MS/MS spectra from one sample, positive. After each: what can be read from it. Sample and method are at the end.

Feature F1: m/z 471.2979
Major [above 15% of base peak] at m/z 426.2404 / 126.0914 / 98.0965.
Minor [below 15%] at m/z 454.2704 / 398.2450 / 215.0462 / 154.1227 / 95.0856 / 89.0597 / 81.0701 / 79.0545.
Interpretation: Ion C23H40FN4O5+; neutral C23H39FN4O5, RDBE 6; structure open. Elutes at 638 s.
Assigned peaks: 426.2404 C21H33FN3O5+; 126.0914 C7H12NO+; 98.0965 C6H12N+; 81.0701 C6H9+

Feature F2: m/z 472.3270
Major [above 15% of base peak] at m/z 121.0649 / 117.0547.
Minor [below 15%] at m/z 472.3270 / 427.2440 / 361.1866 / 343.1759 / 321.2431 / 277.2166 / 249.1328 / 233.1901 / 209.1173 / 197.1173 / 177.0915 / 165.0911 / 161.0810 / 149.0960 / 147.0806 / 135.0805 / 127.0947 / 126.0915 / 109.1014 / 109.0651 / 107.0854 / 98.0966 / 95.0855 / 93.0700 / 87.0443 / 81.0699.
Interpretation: C25H46NO7+; most likely C25H42O7 as [M+NH4]+. No structure assigned. Likely class: Benzene and substituted derivatives. Estimated probability 0.98. Elutes at 639 s.
Assigned peaks: 472.3270 C25H46NO7+ precursor; 343.1759 C17H27O7+; 277.2166 C18H29O2+; 233.1901 C16H25O+; 209.1173 C12H17O3+; 165.0911 C10H13O2+; 161.0810 C7H13O4+; 147.0806 C10H11O+; 135.0805 C9H11O+; 121.0649 C8H9O+; 117.0547 C5H9O3+; 87.0443 C4H7O2+
Chance of each structure for C25H42O7 [M+NH4]+: COC(=O)COCCOCCOCCOCCOc1ccc(C(C)(C)CC(C)(C)C)cc1 (in silico) 21%; CCCCCCCCc1ccc(OCCOCCOCCOCCOCC(=O)OC)cc1 4%; something else 75%

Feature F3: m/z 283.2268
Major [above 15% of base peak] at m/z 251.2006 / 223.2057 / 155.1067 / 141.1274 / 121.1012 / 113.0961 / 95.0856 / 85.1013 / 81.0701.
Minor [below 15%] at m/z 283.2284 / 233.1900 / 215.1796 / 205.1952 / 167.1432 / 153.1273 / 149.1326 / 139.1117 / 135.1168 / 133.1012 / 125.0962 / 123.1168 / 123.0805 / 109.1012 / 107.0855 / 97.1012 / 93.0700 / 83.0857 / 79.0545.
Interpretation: The ion is C17H31O3+. Estimated probability 1.00. Elutes at 640 s.
Assigned peaks: 283.2284 C17H31O3+ precursor; 251.2006 C16H27O2+; 233.1900 C16H25O+; 223.2057 C15H27O+; 215.1796 C16H23+; 205.1952 C15H25+; 155.1067 C9H15O2+; 141.1274 C9H17O+; 139.1117 C9H15O+; 135.1168 C10H15+; 125.0962 C8H13O+; 123.1168 C9H15+; 123.0805 C8H11O+; 121.1012 C9H13+; 113.0961 C7H13O+; 109.1012 C8H13+; 107.0855 C8H11+; 97.1012 C7H13+; 95.0856 C7H11+; 93.0700 C7H9+; 85.1013 C6H13+; 81.0701 C6H9+; 79.0545 C6H7+

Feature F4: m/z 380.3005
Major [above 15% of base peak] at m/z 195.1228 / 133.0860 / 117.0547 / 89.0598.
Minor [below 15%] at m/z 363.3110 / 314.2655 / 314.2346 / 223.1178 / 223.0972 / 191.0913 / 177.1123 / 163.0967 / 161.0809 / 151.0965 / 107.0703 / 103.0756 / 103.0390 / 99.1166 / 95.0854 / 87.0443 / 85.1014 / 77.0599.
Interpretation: C19H42NO6+; most likely C19H38O6 as [M+NH4]+. No structure assigned. Estimated probability 0.95. Elutes at 642 s.
Assigned peaks: 223.1178 C9H19O6+; 195.1228 C8H19O5+; 177.1123 C8H17O4+; 163.0967 C7H15O4+; 151.0965 C6H15O4+; 133.0860 C6H13O3+; 117.0547 C5H9O3+; 107.0703 C4H11O3+; 89.0598 C4H9O2+; 87.0443 C4H7O2+; 85.1014 C6H13+
Chance of each structure for C19H38O6 [M+NH4]+: methyl 2-[2-[2-(2-decoxyethoxy)ethoxy]ethoxy]acetate, CCCCCCCCCCOCCOCCOCCOCC(=O)OC 46%; something else 54%

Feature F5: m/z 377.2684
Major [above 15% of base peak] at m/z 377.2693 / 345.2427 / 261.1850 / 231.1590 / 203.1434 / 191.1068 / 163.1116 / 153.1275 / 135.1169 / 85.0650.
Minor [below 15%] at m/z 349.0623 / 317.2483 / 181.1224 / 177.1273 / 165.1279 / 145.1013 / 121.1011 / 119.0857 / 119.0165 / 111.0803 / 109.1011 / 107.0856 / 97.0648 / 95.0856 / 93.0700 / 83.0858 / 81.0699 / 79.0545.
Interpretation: The ion is C23H37O4+. Estimated probability 0.98. Elutes at 642 s.
Assigned peaks: 377.2693 C23H37O4+ precursor; 345.2427 C22H33O3+; 317.2483 C21H33O2+; 261.1850 C17H25O2+; 231.1590 C12H23O4+; 203.1434 C14H19O+; 191.1068 C12H15O2+; 181.1224 C11H17O2+; 177.1273 C12H17O+; 165.1279 C11H17O+; 163.1116 C11H15O+; 153.1275 C10H17O+; 145.1013 C11H13+; 135.1169 C10H15+; 121.1011 C9H13+; 119.0857 C9H11+; 111.0803 C7H11O+; 109.1011 C8H13+; 107.0856 C8H11+; 97.0648 C6H9O+; 95.0856 C7H11+; 93.0700 C7H9+; 85.0650 C5H9O+; 83.0858 C6H11+; 81.0699 C6H9+; 79.0545 C6H7+

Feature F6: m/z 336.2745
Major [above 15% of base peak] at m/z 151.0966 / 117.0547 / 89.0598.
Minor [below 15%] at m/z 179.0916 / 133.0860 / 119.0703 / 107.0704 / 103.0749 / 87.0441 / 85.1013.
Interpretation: The ion is C17H38NO5+. Likely class: Carboxylic acids and derivatives. Estimated probability 0.99. Elutes at 644 s.
Assigned peaks: 179.0916 C7H15O5+; 151.0966 C6H15O4+; 117.0547 C5H9O3+; 107.0704 C4H11O3+; 85.1013 C6H13+

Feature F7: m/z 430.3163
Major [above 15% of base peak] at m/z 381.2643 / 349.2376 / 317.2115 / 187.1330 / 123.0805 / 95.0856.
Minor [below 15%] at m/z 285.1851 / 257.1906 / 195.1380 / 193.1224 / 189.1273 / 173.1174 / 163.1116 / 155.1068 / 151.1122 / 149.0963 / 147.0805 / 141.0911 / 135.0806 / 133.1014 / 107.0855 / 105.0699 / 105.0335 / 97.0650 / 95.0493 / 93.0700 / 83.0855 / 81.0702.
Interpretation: C23H44NO6+; most likely C23H40O6 as [M+NH4]+. No structure assigned. Estimated probability 0.98. Elutes at 644 s.
Assigned peaks: 381.2643 C22H37O5+; 349.2376 C21H33O4+; 317.2115 C20H29O3+; 195.1380 C12H19O2+; 187.1330 C10H19O3+; 155.1068 C9H15O2+; 141.0911 C8H13O2+; 123.0805 C8H11O+; 105.0335 C7H5O+; 97.0650 C6H9O+; 95.0856 C7H11+; 81.0702 C6H9+

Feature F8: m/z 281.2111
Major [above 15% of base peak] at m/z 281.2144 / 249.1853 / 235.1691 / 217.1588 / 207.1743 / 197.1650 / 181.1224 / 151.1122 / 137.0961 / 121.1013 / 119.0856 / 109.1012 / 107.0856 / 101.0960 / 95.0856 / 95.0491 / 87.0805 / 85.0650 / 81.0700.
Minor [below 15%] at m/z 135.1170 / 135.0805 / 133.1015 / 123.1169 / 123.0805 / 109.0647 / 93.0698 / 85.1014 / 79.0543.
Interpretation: The ion is C17H29O3+. Estimated probability 0.99. Elutes at 646 s.
Assigned peaks: 281.2144 C17H29O3+ precursor; 249.1853 C16H25O2+; 235.1691 C15H23O2+; 217.1588 C15H21O+; 207.1743 C14H23O+; 181.1224 C11H17O2+; 151.1122 C10H15O+; 137.0961 C9H13O+; 135.1170 C10H15+; 135.0805 C9H11O+; 133.1015 C10H13+; 123.1169 C9H15+; 123.0805 C8H11O+; 121.1013 C9H13+; 119.0856 C9H11+; 109.1012 C8H13+; 109.0647 C7H9O+; 107.0856 C8H11+; 101.0960 C6H13O+; 95.0856 C7H11+; 95.0491 C6H7O+; 93.0698 C7H9+; 87.0805 C5H11O+; 85.1014 C6H13+; 85.0650 C5H9O+; 81.0700 C6H9+; 79.0543 C6H7+

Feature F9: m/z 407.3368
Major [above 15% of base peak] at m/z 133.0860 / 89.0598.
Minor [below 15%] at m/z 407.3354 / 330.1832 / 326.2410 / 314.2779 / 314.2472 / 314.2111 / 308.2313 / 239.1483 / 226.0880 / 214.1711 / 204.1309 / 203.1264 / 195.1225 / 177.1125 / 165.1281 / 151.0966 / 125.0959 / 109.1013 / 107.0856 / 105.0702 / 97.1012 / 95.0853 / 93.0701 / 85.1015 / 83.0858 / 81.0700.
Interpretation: Level 3: C22H46O6 | [M+H]+ | Laureth-5 or isomer | C(CCCCCCCCCC)COCCOCCOCCOCCOCCO The spectrum does not place double bonds or branches. Class: Organic oxygen compounds / Organooxygen compounds. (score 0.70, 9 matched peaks). Elutes at 647 s.
Assigned peaks: 407.3354 C22H47O6+ precursor; 239.1483 C10H23O6+; 195.1225 C8H19O5+; 151.0966 C6H15O4+; 97.1012 C7H13+; 85.1015 C6H13+

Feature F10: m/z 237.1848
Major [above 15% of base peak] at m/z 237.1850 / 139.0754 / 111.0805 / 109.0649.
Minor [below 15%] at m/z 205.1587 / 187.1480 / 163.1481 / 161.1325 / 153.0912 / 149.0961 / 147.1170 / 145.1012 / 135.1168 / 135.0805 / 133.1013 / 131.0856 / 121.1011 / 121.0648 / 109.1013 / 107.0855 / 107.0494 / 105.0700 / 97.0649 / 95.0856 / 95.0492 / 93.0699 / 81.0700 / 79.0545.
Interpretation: The ion is C15H25O2+. Estimated probability 1.00. Elutes at 648 s.
Assigned peaks: 237.1850 C15H25O2+ precursor; 205.1587 C14H21O+; 139.0754 C8H11O2+; 121.0648 C8H9O+; 111.0805 C7H11O+; 109.0649 C7H9O+; 93.0699 C7H9+; 81.0700 C6H9+; 79.0545 C6H7+

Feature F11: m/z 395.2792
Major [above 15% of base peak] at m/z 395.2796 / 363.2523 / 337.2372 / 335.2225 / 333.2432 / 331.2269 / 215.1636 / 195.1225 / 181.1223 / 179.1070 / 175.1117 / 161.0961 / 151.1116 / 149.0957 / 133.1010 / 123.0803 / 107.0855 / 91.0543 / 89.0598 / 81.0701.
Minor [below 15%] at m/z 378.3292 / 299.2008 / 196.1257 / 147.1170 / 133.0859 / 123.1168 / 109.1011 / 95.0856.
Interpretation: The ion is C23H39O5+. Estimated probability 0.97. Elutes at 650 s.
Assigned peaks: 395.2796 C23H39O5+ precursor; 363.2523 C22H35O4+; 337.2372 C20H33O4+; 335.2225 C20H31O4+; 333.2432 C21H33O3+; 331.2269 C21H31O3+; 299.2008 C20H27O2+; 215.1636 C12H23O3+; 196.1257 C15H16+•; 195.1225 C8H19O5+; 181.1223 C11H17O2+; 179.1070 C11H15O2+; 175.1117 C12H15O+; 161.0961 C11H13O+; 151.1116 C10H15O+; 149.0957 C10H13O+; 147.1170 C11H15+; 133.1010 C10H13+; 123.1168 C9H15+; 123.0803 C8H11O+; 109.1011 C8H13+; 107.0855 C8H11+; 95.0856 C7H11+; 91.0543 C7H7+; 81.0701 C6H9+

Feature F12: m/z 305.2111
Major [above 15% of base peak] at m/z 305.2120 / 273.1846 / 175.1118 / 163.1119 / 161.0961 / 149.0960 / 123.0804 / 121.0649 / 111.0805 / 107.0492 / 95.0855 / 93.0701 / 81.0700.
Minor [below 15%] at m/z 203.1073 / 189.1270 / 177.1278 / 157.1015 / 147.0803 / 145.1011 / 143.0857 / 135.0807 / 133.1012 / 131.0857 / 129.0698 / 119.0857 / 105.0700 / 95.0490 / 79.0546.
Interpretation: The ion is C19H29O3+. Estimated probability 1.00. Elutes at 651 s.
Assigned peaks: 305.2120 C19H29O3+ precursor; 273.1846 C18H25O2+; 203.1073 C13H15O2+; 189.1270 C13H17O+; 177.1278 C12H17O+; 175.1118 C12H15O+; 163.1119 C11H15O+; 161.0961 C11H13O+; 157.1015 C12H13+; 149.0960 C10H13O+; 147.0803 C10H11O+; 145.1011 C11H13+; 143.0857 C11H11+; 135.0807 C9H11O+; 133.1012 C10H13+; 131.0857 C10H11+; 129.0698 C10H9+; 123.0804 C8H11O+; 121.0649 C8H9O+; 119.0857 C9H11+; 111.0805 C7H11O+; 107.0492 C7H7O+; 105.0700 C8H9+; 95.0855 C7H11+; 95.0490 C6H7O+; 93.0701 C7H9+; 81.0700 C6H9+; 79.0546 C6H7+

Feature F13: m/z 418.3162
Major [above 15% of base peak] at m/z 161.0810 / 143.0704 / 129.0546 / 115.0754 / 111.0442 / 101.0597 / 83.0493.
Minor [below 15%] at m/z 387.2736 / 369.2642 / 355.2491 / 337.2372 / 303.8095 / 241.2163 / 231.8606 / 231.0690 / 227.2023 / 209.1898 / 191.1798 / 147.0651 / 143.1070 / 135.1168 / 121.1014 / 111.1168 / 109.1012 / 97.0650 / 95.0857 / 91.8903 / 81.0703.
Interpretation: C22H44NO6+; most likely C22H40O6 as [M+NH4]+. No structure assigned. Likely class: Fatty Acyls. Estimated probability 1.00. Elutes at 659 s.
Assigned peaks: 387.2736 C21H39O6+; 369.2642 C21H37O5+; 337.2372 C20H33O4+; 241.2163 C15H29O2+; 209.1898 C14H25O+; 191.1798 C14H23+; 161.0810 C7H13O4+; 147.0651 C6H11O4+; 143.0704 C7H11O3+; 135.1168 C10H15+; 129.0546 C6H9O3+; 115.0754 C6H11O2+; 111.0442 C6H7O2+; 101.0597 C5H9O2+; 97.0650 C6H9O+; 83.0493 C5H7O+

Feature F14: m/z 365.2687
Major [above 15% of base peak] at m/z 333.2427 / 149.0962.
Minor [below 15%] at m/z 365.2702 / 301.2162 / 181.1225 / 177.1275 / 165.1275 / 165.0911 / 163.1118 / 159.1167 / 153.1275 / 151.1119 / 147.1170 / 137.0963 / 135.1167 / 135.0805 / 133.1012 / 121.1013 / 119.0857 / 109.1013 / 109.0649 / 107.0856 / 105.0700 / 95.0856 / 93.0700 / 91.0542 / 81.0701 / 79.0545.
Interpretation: The ion is C22H37O4+. Estimated probability 1.00. Elutes at 661 s.
Assigned peaks: 365.2702 C22H37O4+ precursor; 333.2427 C21H33O3+; 301.2162 C20H29O2+; 181.1225 C11H17O2+; 177.1275 C12H17O+; 163.1118 C11H15O+; 153.1275 C10H17O+; 151.1119 C10H15O+; 149.0962 C10H13O+; 147.1170 C11H15+; 135.0805 C9H11O+; 121.1013 C9H13+; 107.0856 C8H11+; 93.0700 C7H9+; 81.0701 C6H9+

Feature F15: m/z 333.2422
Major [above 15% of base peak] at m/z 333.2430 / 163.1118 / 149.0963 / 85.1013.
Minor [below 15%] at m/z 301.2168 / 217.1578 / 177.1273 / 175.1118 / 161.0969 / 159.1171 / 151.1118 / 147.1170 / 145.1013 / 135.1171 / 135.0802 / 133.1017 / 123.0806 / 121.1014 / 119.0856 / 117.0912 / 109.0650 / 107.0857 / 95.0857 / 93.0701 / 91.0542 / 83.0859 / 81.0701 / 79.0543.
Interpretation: The ion is C21H33O3+. Estimated probability 1.00. Co-elutes with F14, which gives this ion as a fragment: possibly formed in the source. Elutes at 663 s.
Assigned peaks: 333.2430 C21H33O3+ precursor; 301.2168 C20H29O2+; 177.1273 C12H17O+; 175.1118 C12H15O+; 163.1118 C11H15O+; 149.0963 C10H13O+; 145.1013 C11H13+; 135.1171 C10H15+; 121.1014 C9H13+; 109.0650 C7H9O+; 107.0857 C8H11+; 95.0857 C7H11+; 93.0701 C7H9+; 85.1013 C6H13+; 81.0701 C6H9+

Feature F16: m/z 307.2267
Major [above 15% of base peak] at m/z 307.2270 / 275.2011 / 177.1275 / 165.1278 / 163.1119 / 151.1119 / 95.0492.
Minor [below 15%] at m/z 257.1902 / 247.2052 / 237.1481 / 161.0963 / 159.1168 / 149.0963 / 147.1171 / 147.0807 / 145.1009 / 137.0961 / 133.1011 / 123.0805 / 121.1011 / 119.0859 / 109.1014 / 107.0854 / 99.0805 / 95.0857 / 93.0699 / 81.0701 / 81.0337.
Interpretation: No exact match. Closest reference: FA 18:3;O2 ([M+H-H2O]+ 293.2111), shifted by +14.0157 (+CH2). 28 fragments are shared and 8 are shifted. That gives C19H31O3+. The formula is firmer than the structure. Elutes at 663 s.
Assigned peaks: 307.2270 C19H31O3+ precursor; 275.2011 C18H27O2+; 237.1481 C14H21O3+; 177.1275 C12H17O+; 165.1278 C11H17O+; 163.1119 C11H15O+; 161.0963 C11H13O+; 159.1168 C12H15+; 151.1119 C10H15O+; 149.0963 C10H13O+; 147.1171 C11H15+; 147.0807 C10H11O+; 145.1009 C11H13+; 137.0961 C9H13O+; 133.1011 C10H13+; 123.0805 C8H11O+; 121.1011 C9H13+; 119.0859 C9H11+; 109.1014 C8H13+; 107.0854 C8H11+; 99.0805 C6H11O+; 95.0857 C7H11+; 95.0492 C6H7O+; 93.0699 C7H9+; 81.0701 C6H9+; 81.0337 C5H5O+

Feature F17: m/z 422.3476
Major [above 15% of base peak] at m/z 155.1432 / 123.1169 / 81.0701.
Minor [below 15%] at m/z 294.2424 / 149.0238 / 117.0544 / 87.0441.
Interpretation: Precursor ion composition C22H48NO6+; no structure assigned. Elutes at 665 s.
Assigned peaks: 155.1432 C10H19O+; 123.1169 C9H15+; 81.0701 C6H9+

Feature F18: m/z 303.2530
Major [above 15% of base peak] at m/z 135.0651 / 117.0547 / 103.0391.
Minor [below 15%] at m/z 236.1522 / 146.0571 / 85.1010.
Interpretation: C17H35O4+; most likely C17H34O4 as [M+H]+. No structure assigned. Estimated probability 0.98. Elutes at 667 s.
Assigned peaks: 135.0651 C5H11O4+; 117.0547 C5H9O3+; 103.0391 C4H7O3+

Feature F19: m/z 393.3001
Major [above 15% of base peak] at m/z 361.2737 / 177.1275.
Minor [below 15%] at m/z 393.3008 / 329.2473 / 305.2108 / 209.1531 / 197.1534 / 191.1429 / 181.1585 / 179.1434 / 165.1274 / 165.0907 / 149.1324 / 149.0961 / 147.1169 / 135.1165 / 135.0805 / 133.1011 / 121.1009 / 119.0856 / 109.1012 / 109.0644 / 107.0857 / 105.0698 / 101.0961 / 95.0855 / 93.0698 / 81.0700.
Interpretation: The ion is C24H41O4+. Estimated probability 0.99. Elutes at 678 s.
Assigned peaks: 393.3008 C24H41O4+ precursor; 361.2737 C23H37O3+; 329.2473 C22H33O2+; 177.1275 C12H17O+; 165.1274 C11H17O+; 147.1169 C11H15+; 135.0805 C9H11O+; 107.0857 C8H11+; 93.0698 C7H9+

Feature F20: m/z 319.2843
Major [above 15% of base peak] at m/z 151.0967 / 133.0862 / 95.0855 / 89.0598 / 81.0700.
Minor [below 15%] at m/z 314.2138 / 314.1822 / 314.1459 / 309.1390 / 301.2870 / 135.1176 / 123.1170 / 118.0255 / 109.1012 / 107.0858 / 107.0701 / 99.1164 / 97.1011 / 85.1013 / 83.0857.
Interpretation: Tentative: Triethylene Glycol Monododecyl Ether (C18H38O4, [M+H]+), CCCCCCCCCCCCOCCOCCOCCO, or a close isomer. Branching and double-bond position are not determined by this spectrum. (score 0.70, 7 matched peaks). Elutes at 714 s.
Assigned peaks: 151.0967 C6H15O4+; 107.0701 C4H11O3+; 99.1164 C7H15+; 97.1011 C7H13+; 85.1013 C6H13+

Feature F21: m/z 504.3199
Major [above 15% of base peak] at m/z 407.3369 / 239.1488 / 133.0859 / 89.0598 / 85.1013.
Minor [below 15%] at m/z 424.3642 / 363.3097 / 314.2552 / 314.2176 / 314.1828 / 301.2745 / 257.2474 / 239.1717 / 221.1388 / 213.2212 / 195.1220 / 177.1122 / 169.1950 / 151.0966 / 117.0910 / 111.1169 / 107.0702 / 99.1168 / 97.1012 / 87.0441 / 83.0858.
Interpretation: C22H50NO9S+; most likely C22H46O9S as [M+NH4]+. No structure assigned. Likely class: Organic sulfuric acids and derivatives. Estimated probability 0.98. Elutes at 725 s.
Assigned peaks: 407.3369 C22H47O6+; 257.2474 C16H33O2+; 239.1488 C10H23O6+; 177.1122 C8H17O4+; 151.0966 C6H15O4+; 133.0859 C6H13O3+; 89.0598 C4H9O2+; 85.1013 C6H13+
Chance of each structure for C22H46O9S [M+NH4]+: C12-alkyl-5-ethoxy-sulfate, CCCCCCCCCCCCOCCOCCOCCOCCOCCOS(=O)(=O)O 59%; something else 41%

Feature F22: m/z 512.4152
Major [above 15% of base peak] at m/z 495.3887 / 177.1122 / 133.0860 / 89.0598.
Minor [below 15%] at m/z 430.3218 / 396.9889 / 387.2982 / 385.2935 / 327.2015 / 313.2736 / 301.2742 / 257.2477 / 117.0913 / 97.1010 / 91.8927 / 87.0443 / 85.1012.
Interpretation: Level 3: related to the [M+NH4]+ ion of Polidocanol, CCCCCCCCCCCCOCCOCCOCCOCCOCCOCCOCCOCCOCCO, with -C4H8O2 (-88.0524 Da). (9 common, 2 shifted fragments) Likely C26H54O8, observed as [M+NH4]+. The formula is firmer than the structure. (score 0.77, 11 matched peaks). Elutes at 726 s.
Assigned peaks: 495.3887 C26H55O8+; 327.2015 C14H31O8+; 257.2477 C16H33O2+; 177.1122 C8H17O4+; 133.0860 C6H13O3+; 117.0913 C6H13O2+; 97.1010 C7H13+; 89.0598 C4H9O2+; 87.0443 C4H7O2+; 85.1012 C6H13+

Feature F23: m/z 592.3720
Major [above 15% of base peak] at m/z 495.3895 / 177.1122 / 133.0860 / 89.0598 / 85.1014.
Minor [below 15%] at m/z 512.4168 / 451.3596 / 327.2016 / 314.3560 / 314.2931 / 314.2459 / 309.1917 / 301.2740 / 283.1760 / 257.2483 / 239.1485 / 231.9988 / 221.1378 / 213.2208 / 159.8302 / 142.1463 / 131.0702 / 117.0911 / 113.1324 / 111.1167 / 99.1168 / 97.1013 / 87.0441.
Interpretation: C26H58NO11S+; most likely C26H54O11S as [M+NH4]+. No structure assigned. Likely class: Organic sulfuric acids and derivatives. Estimated probability 0.96. Elutes at 727 s.
Assigned peaks: 495.3895 C26H55O8+; 327.2016 C14H31O8+; 301.2740 C18H37O3+; 257.2483 C16H33O2+; 221.1378 C10H21O5+; 177.1122 C8H17O4+; 133.0860 C6H13O3+; 117.0911 C6H13O2+; 111.1167 C8H15+; 89.0598 C4H9O2+; 85.1014 C6H13+
Chance of each structure for C26H54O11S [M+NH4]+: CCCCCCCCCCCCOCCOCCOCCOCCOCCOCCOCCOS(=O)(=O)O 55%; something else 45%

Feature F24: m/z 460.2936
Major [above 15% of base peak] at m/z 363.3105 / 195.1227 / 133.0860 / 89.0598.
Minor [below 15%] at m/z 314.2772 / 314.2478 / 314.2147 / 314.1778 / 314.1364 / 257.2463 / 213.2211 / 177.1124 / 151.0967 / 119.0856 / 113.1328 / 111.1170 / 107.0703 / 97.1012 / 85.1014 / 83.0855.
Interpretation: C20H46NO8S+; most likely C20H42O8S as [M+NH4]+. No structure assigned. Likely class: Organic sulfuric acids and derivatives. Estimated probability 0.99. Elutes at 728 s.
Assigned peaks: 363.3105 C20H43O5+; 195.1227 C8H19O5+; 177.1124 C8H17O4+; 151.0967 C6H15O4+; 133.0860 C6H13O3+; 107.0703 C4H11O3+; 89.0598 C4H9O2+; 85.1014 C6H13+
Chance of each structure for C20H42O8S [M+NH4]+: CCCCCCCCCCCCOCCOCCOCCOCCOS(=O)(=O)O 30%; something else 70%

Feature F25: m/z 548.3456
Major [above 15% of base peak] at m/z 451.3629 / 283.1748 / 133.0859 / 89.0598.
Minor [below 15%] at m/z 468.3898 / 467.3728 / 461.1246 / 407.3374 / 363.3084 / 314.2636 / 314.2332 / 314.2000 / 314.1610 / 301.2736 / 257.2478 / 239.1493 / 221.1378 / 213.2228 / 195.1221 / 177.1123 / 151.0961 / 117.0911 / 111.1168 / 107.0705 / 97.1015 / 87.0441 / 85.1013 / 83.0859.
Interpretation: C24H54NO10S+; most likely C24H50O10S as [M+NH4]+. No structure assigned. Likely class: Organic sulfuric acids and derivatives. Estimated probability 0.99. Elutes at 730 s.
Assigned peaks: 451.3629 C24H51O7+; 301.2736 C18H37O3+; 283.1748 C12H27O7+; 257.2478 C16H33O2+; 177.1123 C8H17O4+; 133.0859 C6H13O3+; 89.0598 C4H9O2+; 85.1013 C6H13+
Chance of each structure for C24H50O10S [M+NH4]+: CCCCCCCCCCCCOCCOCCOCCOCCOCCOCCOS(=O)(=O)O 58%; something else 42%

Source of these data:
Source given for the study: Ocean Environmental Samples
Instrument: Q Exactive
Sample: method: Q Exactive LC-MS
Data set: 220420 PlumesBlooms EnvMetabOrbi
